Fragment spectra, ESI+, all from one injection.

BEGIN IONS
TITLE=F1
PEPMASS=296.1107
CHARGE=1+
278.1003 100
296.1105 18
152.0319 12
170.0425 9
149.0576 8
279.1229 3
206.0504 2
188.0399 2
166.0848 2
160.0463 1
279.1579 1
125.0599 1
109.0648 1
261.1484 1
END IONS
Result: Ion C12H19NNaO6+, likely [M+Na]+ of C12H19NO6; structure open. Class: Carboxylic acids and derivatives. (p = 0.93). tR 1.5 min.
Chance of each structure for C12H19NO6 [M+Na]+: CC(=O)CCCCC(=O)NC(CCC(=O)O)C(=O)O (in silico): 11% | 2-[(5-methyl-4-oxohexanoyl)amino]pentanedioic acid, CC(C)C(=O)CCC(=O)NC(CCC(=O)O)C(=O)O: 4% | none of these: 85%
Peaks: 149.0576 C7H10NaO2+ | 152.0319 C5H7NNaO3+ | 170.0425 C5H9NNaO4+ | 278.1003 C12H17NNaO5+ | 296.1105 C12H19NNaO6+ (precursor)

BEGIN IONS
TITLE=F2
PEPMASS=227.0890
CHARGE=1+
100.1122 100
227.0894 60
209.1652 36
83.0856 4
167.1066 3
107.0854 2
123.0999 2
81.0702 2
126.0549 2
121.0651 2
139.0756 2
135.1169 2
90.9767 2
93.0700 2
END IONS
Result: Not annotated. tR 1.4 min.

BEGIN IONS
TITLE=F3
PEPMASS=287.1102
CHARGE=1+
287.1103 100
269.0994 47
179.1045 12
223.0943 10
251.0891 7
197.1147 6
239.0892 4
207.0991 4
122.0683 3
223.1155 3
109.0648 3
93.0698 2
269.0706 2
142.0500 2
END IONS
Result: The ion is C11H20NaO7+. This ion alone may not settle the call. (p = 0.95). tR 1.3 min.
Peaks: 93.0698 C7H9+ | 109.0648 C7H9O+ | 179.1045 C9H16NaO2+ | 197.1147 C9H18NaO3+ | 207.0991 C10H16NaO3+ | 223.0943 C10H16NaO4+ | 239.0892 C10H16NaO5+ | 269.0994 C11H18NaO6+ | 287.1103 C11H20NaO7+ (precursor)

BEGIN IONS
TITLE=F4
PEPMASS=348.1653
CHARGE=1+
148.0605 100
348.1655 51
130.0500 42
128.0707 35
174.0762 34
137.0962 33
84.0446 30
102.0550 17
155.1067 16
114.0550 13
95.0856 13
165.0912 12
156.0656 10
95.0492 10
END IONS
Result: Ion C15H26NO8+, likely [M+H]+ of C15H25NO8; structure open. Class: Carboxylic acids and derivatives. (p = 0.98). tR 1.3 min.
Peaks: 84.0446 C4H6NO+ | 95.0492 C6H7O+ | 95.0856 C7H11+ | 102.0550 C4H8NO2+ | 114.0550 C5H8NO2+ | 128.0707 C6H10NO2+ | 130.0500 C5H8NO3+ | 148.0605 C5H10NO4+ | 155.1067 C9H15O2+ | 156.0656 C7H10NO3+ | 165.0912 C10H13O2+ | 174.0762 C7H12NO4+ | 348.1655 C15H26NO8+ (precursor)

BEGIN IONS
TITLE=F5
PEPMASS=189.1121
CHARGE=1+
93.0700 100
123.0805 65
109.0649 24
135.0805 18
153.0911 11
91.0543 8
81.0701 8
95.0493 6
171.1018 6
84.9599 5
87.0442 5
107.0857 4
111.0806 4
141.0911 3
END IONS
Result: The ion is C9H17O4+. (p = 0.99). tR 1.3 min.
Peaks: 81.0701 C6H9+ | 87.0442 C4H7O2+ | 91.0543 C7H7+ | 93.0700 C7H9+ | 95.0493 C6H7O+ | 107.0857 C8H11+ | 109.0649 C7H9O+ | 111.0806 C7H11O+ | 123.0805 C8H11O+ | 135.0805 C9H11O+ | 153.0911 C9H13O2+ | 171.1018 C9H15O3+

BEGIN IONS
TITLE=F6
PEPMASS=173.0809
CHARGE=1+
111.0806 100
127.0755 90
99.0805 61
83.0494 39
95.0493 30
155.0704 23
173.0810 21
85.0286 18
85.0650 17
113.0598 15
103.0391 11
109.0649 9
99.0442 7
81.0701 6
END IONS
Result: The ion is C8H13O4+. (p = 0.97). tR 1.2 min.
Peaks: 81.0701 C6H9+ | 83.0494 C5H7O+ | 85.0286 C4H5O2+ | 85.0650 C5H9O+ | 95.0493 C6H7O+ | 99.0442 C5H7O2+ | 99.0805 C6H11O+ | 103.0391 C4H7O3+ | 109.0649 C7H9O+ | 111.0806 C7H11O+ | 113.0598 C6H9O2+ | 127.0755 C7H11O2+ | 155.0704 C8H11O3+ | 173.0810 C8H13O4+ (precursor)

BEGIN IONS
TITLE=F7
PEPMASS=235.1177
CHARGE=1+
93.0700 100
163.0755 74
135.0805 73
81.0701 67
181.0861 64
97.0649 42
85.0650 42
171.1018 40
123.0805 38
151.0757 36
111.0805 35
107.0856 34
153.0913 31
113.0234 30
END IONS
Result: Ion C10H19O6+, likely [M+H]+ of C10H18O6; structure open. (p = 0.96). tR 1.2 min.
Peaks: 81.0701 C6H9+ | 85.0650 C5H9O+ | 93.0700 C7H9+ | 97.0649 C6H9O+ | 107.0856 C8H11+ | 111.0805 C7H11O+ | 113.0234 C5H5O3+ | 123.0805 C8H11O+ | 135.0805 C9H11O+ | 151.0757 C9H11O2+ | 153.0913 C9H13O2+ | 163.0755 C10H11O2+ | 171.1018 C9H15O3+ | 181.0861 C10H13O3+

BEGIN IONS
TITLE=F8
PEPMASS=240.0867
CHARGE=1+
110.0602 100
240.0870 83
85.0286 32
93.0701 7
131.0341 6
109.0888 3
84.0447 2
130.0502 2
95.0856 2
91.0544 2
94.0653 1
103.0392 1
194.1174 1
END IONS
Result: The ion is C11H14NO5+. (p = 1.00). tR 1.2 min.
Peaks: 85.0286 C4H5O2+ | 93.0701 C7H9+ | 110.0602 C6H8NO+ | 131.0341 C5H7O4+ | 240.0870 C11H14NO5+ (precursor)

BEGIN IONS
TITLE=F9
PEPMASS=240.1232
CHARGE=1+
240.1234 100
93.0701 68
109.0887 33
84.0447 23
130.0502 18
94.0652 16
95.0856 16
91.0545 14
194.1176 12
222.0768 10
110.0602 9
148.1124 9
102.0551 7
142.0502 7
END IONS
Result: The ion is C12H18NO4+. Class: Carboxylic acids and derivatives. (p = 1.00). tR 1.5 min.
Peaks: 84.0447 C4H6NO+ | 91.0545 C7H7+ | 93.0701 C7H9+ | 94.0652 C6H8N+ | 95.0856 C7H11+ | 102.0551 C4H8NO2+ | 110.0602 C6H8NO+ | 130.0502 C5H8NO3+ | 142.0502 C6H8NO3+ | 148.1124 C10H14N+ | 194.1176 C11H16NO2+ | 240.1234 C12H18NO4+ (precursor)

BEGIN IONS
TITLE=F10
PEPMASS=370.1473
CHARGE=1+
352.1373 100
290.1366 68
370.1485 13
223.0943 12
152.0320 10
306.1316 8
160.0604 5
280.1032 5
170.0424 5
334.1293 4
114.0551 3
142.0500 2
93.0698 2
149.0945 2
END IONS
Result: Tentative composition C15H25NNaO8+. This ion alone may not settle the call. (p = 0.89). tR 1.2 min.
Peaks: 152.0320 C5H7NNaO3+ | 160.0604 C6H10NO4+ | 170.0424 C5H9NNaO4+ | 223.0943 C10H16NaO4+ | 280.1032 C10H18NO8+ | 290.1366 C14H21NNaO4+ | 306.1316 C14H21NNaO5+ | 352.1373 C15H23NNaO7+ | 370.1485 C15H25NNaO8+ (precursor)

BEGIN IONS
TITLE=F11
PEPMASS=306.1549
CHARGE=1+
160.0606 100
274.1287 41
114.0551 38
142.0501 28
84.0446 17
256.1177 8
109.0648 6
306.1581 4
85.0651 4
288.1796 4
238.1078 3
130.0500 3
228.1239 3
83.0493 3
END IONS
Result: Ion C13H24NO7+, likely [M+H]+ of C13H23NO7; structure open. Class: Carboxylic acids and derivatives. (p = 0.98). tR 1.5 min.
Peaks: 84.0446 C4H6NO+ | 85.0651 C5H9O+ | 109.0648 C7H9O+ | 114.0551 C5H8NO2+ | 142.0501 C6H8NO3+ | 160.0606 C6H10NO4+ | 256.1177 C12H18NO5+ | 274.1287 C12H20NO6+ | 306.1581 C13H24NO7+ (precursor)

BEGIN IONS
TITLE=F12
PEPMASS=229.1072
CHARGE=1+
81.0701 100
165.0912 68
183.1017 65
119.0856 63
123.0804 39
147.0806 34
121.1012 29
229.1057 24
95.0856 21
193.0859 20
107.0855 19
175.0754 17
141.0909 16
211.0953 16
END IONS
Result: The ion is C11H17O5+. (p = 0.99). tR 1.3 min.
Peaks: 81.0701 C6H9+ | 95.0856 C7H11+ | 107.0855 C8H11+ | 119.0856 C9H11+ | 123.0804 C8H11O+ | 141.0909 C8H13O2+ | 147.0806 C10H11O+ | 165.0912 C10H13O2+ | 175.0754 C11H11O2+ | 183.1017 C10H15O3+ | 193.0859 C11H13O3+ | 229.1057 C11H17O5+ (precursor)

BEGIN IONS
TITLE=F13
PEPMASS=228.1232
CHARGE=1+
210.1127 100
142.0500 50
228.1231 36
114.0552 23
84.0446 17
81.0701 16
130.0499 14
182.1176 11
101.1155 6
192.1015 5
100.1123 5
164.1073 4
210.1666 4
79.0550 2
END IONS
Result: The ion is C11H18NO4+. Class: Carboxylic acids and derivatives. (p = 0.98). tR 1.5 min.
Peaks: 81.0701 C6H9+ | 84.0446 C4H6NO+ | 100.1123 C6H14N+ | 114.0552 C5H8NO2+ | 130.0499 C5H8NO3+ | 142.0500 C6H8NO3+ | 182.1176 C10H16NO2+ | 192.1015 C11H14NO2+ | 210.1127 C11H16NO3+ | 228.1231 C11H18NO4+ (precursor)

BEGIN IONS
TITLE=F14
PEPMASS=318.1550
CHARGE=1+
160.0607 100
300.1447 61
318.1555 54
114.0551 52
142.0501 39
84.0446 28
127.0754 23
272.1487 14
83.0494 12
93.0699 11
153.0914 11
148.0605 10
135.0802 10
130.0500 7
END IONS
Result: Ion C14H24NO7+, likely [M+H]+ of C14H23NO7; structure open. Class: Carboxylic acids and derivatives. (p = 0.92). tR 1.5 min.
Peaks: 83.0494 C5H7O+ | 84.0446 C4H6NO+ | 93.0699 C7H9+ | 114.0551 C5H8NO2+ | 127.0754 C7H11O2+ | 130.0500 C5H8NO3+ | 135.0802 C9H11O+ | 142.0501 C6H8NO3+ | 148.0605 C5H10NO4+ | 153.0914 C9H13O2+ | 160.0607 C6H10NO4+ | 272.1487 C13H22NO5+ | 300.1447 C14H22NO6+ | 318.1555 C14H24NO7+ (precursor)

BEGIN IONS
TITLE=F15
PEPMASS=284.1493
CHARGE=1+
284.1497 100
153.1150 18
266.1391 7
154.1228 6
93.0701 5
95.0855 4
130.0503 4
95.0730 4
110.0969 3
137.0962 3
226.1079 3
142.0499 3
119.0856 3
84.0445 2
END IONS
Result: The ion is C14H22NO5+. (p = 0.93). tR 1.3 min.
Peaks: 84.0445 C4H6NO+ | 93.0701 C7H9+ | 95.0855 C7H11+ | 110.0969 C7H12N+ | 119.0856 C9H11+ | 130.0503 C5H8NO3+ | 142.0499 C6H8NO3+ | 154.1228 C9H16NO+ | 226.1079 C11H16NO4+ | 266.1391 C14H20NO4+ | 284.1497 C14H22NO5+ (precursor)

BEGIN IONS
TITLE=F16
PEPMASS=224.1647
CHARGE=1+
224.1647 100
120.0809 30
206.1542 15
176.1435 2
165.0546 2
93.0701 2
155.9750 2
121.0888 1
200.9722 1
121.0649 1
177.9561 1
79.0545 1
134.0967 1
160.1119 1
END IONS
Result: Ion C13H22NO2+, likely [M+H]+ of C13H21NO2; structure open. (p = 0.84). tR 1.4 min.
Peaks: 93.0701 C7H9+ | 120.0809 C8H10N+ | 176.1435 C12H18N+ | 206.1542 C13H20NO+ | 224.1647 C13H22NO2+ (precursor)

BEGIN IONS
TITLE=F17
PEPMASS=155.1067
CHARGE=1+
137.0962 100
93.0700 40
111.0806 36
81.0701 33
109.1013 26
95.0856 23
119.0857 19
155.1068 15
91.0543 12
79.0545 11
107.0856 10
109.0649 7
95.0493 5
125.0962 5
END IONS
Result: The ion is C9H15O2+. (p = 1.00). tR 1.4 min.
Peaks: 79.0545 C6H7+ | 81.0701 C6H9+ | 91.0543 C7H7+ | 93.0700 C7H9+ | 95.0493 C6H7O+ | 95.0856 C7H11+ | 107.0856 C8H11+ | 109.0649 C7H9O+ | 109.1013 C8H13+ | 111.0806 C7H11O+ | 119.0857 C9H11+ | 125.0962 C8H13O+ | 155.1068 C9H15O2+ (precursor)

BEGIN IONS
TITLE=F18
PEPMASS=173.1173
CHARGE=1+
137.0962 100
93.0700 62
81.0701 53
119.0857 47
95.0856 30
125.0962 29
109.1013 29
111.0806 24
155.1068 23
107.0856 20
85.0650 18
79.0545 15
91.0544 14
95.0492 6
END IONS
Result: The ion is C9H17O3+. (p = 0.99). tR 1.4 min.
Peaks: 79.0545 C6H7+ | 81.0701 C6H9+ | 85.0650 C5H9O+ | 91.0544 C7H7+ | 93.0700 C7H9+ | 95.0492 C6H7O+ | 95.0856 C7H11+ | 107.0856 C8H11+ | 109.1013 C8H13+ | 111.0806 C7H11O+ | 119.0857 C9H11+ | 125.0962 C8H13O+ | 155.1068 C9H15O2+

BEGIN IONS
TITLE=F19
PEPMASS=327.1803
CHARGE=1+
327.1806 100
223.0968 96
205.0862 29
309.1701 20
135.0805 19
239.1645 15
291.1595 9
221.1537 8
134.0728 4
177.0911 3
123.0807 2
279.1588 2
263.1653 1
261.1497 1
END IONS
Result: Tentative composition C17H27O6+. (p = 0.68). tR 1.2 min.
Chance of each structure for C17H26O6 [M+H]+: CCOC(=O)CC1CCC2OC3OC(C)(C)OC3C2C1C(C)=O: 14% | CCOC(=O)C=C(C)CC1OCC(CC=O)C2OC(C)(C)OC12: 8% | none of these: 78%
Peaks: 135.0805 C9H11O+ | 221.1537 C14H21O2+ | 223.0968 C12H15O4+ | 239.1645 C14H23O3+ | 291.1595 C17H23O4+ | 309.1701 C17H25O5+ | 327.1806 C17H27O6+ (precursor)

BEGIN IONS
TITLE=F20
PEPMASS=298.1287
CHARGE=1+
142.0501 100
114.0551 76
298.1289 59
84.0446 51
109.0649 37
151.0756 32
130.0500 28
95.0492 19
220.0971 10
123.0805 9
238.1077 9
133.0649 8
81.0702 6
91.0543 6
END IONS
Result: The ion is C14H20NO6+. Class: Carboxylic acids and derivatives. (p = 1.00). tR 1.2 min.
Peaks: 81.0702 C6H9+ | 84.0446 C4H6NO+ | 91.0543 C7H7+ | 95.0492 C6H7O+ | 109.0649 C7H9O+ | 114.0551 C5H8NO2+ | 123.0805 C8H11O+ | 130.0500 C5H8NO3+ | 133.0649 C9H9O+ | 142.0501 C6H8NO3+ | 151.0756 C9H11O2+ | 220.0971 C12H14NO3+ | 238.1077 C12H16NO4+ | 298.1289 C14H20NO6+ (precursor)

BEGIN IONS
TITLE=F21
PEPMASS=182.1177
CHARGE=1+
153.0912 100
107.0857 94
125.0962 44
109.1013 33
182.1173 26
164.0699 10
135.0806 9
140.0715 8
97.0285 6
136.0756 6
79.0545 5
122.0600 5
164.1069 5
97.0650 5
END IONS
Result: The ion is C10H16NO2+. (p = 0.98). tR 1.4 min.
Peaks: 79.0545 C6H7+ | 97.0285 C5H5O2+ | 97.0650 C6H9O+ | 107.0857 C8H11+ | 109.1013 C8H13+ | 122.0600 C7H8NO+ | 125.0962 C8H13O+ | 135.0806 C9H11O+ | 136.0756 C8H10NO+ | 140.0715 C7H10NO2+ | 153.0912 C9H13O2+ | 164.1069 C10H14NO+ | 182.1173 C10H16NO2+ (precursor)

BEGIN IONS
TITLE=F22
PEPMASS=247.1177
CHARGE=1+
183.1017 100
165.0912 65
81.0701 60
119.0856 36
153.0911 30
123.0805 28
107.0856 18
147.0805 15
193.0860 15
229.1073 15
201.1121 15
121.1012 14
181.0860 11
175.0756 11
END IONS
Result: Ion C11H19O6+, likely [M+H]+ of C11H18O6; structure open. (p = 0.92). tR 1.3 min.
Peaks: 81.0701 C6H9+ | 107.0856 C8H11+ | 119.0856 C9H11+ | 123.0805 C8H11O+ | 147.0805 C10H11O+ | 153.0911 C9H13O2+ | 165.0912 C10H13O2+ | 175.0756 C11H11O2+ | 181.0860 C10H13O3+ | 183.1017 C10H15O3+ | 193.0860 C11H13O3+ | 201.1121 C10H17O4+ | 229.1073 C11H17O5+

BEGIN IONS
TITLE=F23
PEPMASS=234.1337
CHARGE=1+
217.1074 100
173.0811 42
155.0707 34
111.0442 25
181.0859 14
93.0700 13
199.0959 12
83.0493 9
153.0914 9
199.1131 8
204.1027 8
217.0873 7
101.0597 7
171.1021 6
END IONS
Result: The ion is C10H20NO5+. (p = 1.00). tR 1.4 min.
Peaks: 83.0493 C5H7O+ | 93.0700 C7H9+ | 101.0597 C5H9O2+ | 111.0442 C6H7O2+ | 153.0914 C9H13O2+ | 155.0707 C8H11O3+ | 171.1021 C9H15O3+ | 173.0811 C8H13O4+ | 181.0859 C10H13O3+ | 199.0959 C10H15O4+ | 217.1074 C10H17O5+

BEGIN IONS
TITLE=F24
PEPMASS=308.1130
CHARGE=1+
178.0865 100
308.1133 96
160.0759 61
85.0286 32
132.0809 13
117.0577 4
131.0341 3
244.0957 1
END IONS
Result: Ion C15H18NO6+, likely [M+H]+ of C15H17NO6; structure open. (p = 0.72). tR 1.5 min.
Peaks: 85.0286 C4H5O2+ | 132.0809 C9H10N+ | 160.0759 C10H10NO+ | 178.0865 C10H12NO2+ | 308.1133 C15H18NO6+ (precursor)

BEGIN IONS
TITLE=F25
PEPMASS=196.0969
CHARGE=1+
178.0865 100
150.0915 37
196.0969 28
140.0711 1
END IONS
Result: The ion is C10H14NO3+. (p = 1.00). tR 1.5 min.
Peaks: 150.0915 C9H12NO+ | 178.0865 C10H12NO2+ | 196.0969 C10H14NO3+ (precursor)

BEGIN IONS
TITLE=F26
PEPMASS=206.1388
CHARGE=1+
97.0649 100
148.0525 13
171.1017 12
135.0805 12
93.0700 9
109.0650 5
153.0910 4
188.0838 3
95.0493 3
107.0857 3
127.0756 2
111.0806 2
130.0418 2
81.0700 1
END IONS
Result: Ion C9H20NO4+, likely [M+NH4]+ of C9H16O4; structure open. (p = 0.93). tR 1.6 min.
Peaks: 93.0700 C7H9+ | 97.0649 C6H9O+ | 109.0650 C7H9O+ | 135.0805 C9H11O+ | 171.1017 C9H15O3+

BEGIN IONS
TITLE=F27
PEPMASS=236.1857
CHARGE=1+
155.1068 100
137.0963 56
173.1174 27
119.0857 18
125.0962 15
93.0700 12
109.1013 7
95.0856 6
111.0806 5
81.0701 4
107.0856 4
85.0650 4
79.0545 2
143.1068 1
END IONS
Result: The ion is C11H26NO4+. (p = 0.99). tR 1.4 min.
Peaks: 81.0701 C6H9+ | 93.0700 C7H9+ | 95.0856 C7H11+ | 109.1013 C8H13+ | 111.0806 C7H11O+ | 119.0857 C9H11+ | 125.0962 C8H13O+ | 155.1068 C9H15O2+ | 173.1174 C9H17O3+

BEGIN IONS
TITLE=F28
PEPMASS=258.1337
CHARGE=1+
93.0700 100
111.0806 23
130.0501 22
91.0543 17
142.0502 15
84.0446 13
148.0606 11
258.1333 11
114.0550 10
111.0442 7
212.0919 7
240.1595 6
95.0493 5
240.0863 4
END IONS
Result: The ion is C12H20NO5+. Class: Carboxylic acids and derivatives. (p = 1.00). tR 1.4 min.
Peaks: 84.0446 C4H6NO+ | 91.0543 C7H7+ | 93.0700 C7H9+ | 95.0493 C6H7O+ | 111.0442 C6H7O2+ | 111.0806 C7H11O+ | 114.0550 C5H8NO2+ | 130.0501 C5H8NO3+ | 142.0502 C6H8NO3+ | 148.0606 C5H10NO4+ | 212.0919 C10H14NO4+ | 258.1333 C12H20NO5+ (precursor)

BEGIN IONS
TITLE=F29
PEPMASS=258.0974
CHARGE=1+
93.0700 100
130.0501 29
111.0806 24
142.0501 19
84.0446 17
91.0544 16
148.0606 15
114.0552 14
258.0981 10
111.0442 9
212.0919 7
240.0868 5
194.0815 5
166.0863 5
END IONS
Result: Ion C11H16NO6+, likely [M+H]+ of C11H15NO6; structure open. Class: Carboxylic acids and derivatives. (p = 0.86). tR 1.4 min.
Chance of each structure for C11H15NO6 [M+H]+: O=C(O)CCC(NCc1ccc(CO)o1)C(=O)O: 16% | none of these: 84%
Peaks: 84.0446 C4H6NO+ | 91.0544 C7H7+ | 93.0700 C7H9+ | 111.0442 C6H7O2+ | 111.0806 C7H11O+ | 114.0552 C5H8NO2+ | 130.0501 C5H8NO3+ | 142.0501 C6H8NO3+ | 148.0606 C5H10NO4+ | 166.0863 C9H12NO2+ | 194.0815 C10H12NO3+ | 212.0919 C10H14NO4+ | 240.0868 C11H14NO5+ | 258.0981 C11H16NO6+ (precursor)

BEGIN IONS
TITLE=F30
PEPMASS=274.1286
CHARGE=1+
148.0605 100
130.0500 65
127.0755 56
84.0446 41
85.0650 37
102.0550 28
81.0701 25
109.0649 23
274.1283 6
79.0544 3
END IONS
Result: The ion is C12H20NO6+. Class: Carboxylic acids and derivatives. (p = 1.00). tR 1.4 min.
Peaks: 81.0701 C6H9+ | 84.0446 C4H6NO+ | 85.0650 C5H9O+ | 102.0550 C4H8NO2+ | 109.0649 C7H9O+ | 127.0755 C7H11O2+ | 130.0500 C5H8NO3+ | 148.0605 C5H10NO4+ | 274.1283 C12H20NO6+ (precursor)

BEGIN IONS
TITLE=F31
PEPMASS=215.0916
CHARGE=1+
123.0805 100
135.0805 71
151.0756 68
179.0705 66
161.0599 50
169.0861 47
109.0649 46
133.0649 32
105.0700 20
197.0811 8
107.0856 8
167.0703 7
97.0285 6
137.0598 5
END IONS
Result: Ion C10H15O5+, likely [M+H]+ of C10H14O5; structure open. (p = 0.84). tR 1.2 min.
Peaks: 97.0285 C5H5O2+ | 105.0700 C8H9+ | 107.0856 C8H11+ | 109.0649 C7H9O+ | 123.0805 C8H11O+ | 133.0649 C9H9O+ | 135.0805 C9H11O+ | 137.0598 C8H9O2+ | 151.0756 C9H11O2+ | 161.0599 C10H9O2+ | 167.0703 C9H11O3+ | 169.0861 C9H13O3+ | 179.0705 C10H11O3+ | 197.0811 C10H13O4+

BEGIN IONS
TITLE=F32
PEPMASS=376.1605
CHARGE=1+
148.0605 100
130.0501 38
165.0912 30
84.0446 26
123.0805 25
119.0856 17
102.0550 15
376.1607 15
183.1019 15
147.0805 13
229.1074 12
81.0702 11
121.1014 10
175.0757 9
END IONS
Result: Tentative composition C16H26NO9+. (p = 0.89). tR 1.5 min.
Peaks: 81.0702 C6H9+ | 119.0856 C9H11+ | 123.0805 C8H11O+ | 147.0805 C10H11O+ | 165.0912 C10H13O2+ | 175.0757 C11H11O2+ | 183.1019 C10H15O3+ | 229.1074 C11H17O5+ | 376.1607 C16H26NO9+ (precursor)

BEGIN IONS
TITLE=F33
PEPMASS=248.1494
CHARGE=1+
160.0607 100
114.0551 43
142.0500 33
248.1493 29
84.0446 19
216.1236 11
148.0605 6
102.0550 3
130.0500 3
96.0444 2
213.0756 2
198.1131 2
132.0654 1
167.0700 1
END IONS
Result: Ion C11H22NO5+, likely [M+H]+ of C11H21NO5; structure open. Class: Carboxylic acids and derivatives. (p = 1.00). tR 1.5 min.
Chance of each structure for C11H21NO5 [M+H]+: COC(C)(C)CCNC(CCC(=O)O)C(=O)O (in silico): 16% | none of these: 84%
Peaks: 84.0446 C4H6NO+ | 114.0551 C5H8NO2+ | 148.0605 C5H10NO4+ | 160.0607 C6H10NO4+ | 216.1236 C10H18NO4+ | 248.1493 C11H22NO5+ (precursor)

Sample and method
Instrument: Q Exactive
Study design: Cultures of the diatom Pseudo-nitzschia cuspidata treated with jasmonic acid were analysed by LC-MS on a Q Exactive, alongside domoic acid and related standards, blanks and QC runs.
Method: Q Exactive
Material: 7'-COOH-L-NGG
Run type: standard
Title: 220420 PcuspJA EnvMetabOrbi
MassIVE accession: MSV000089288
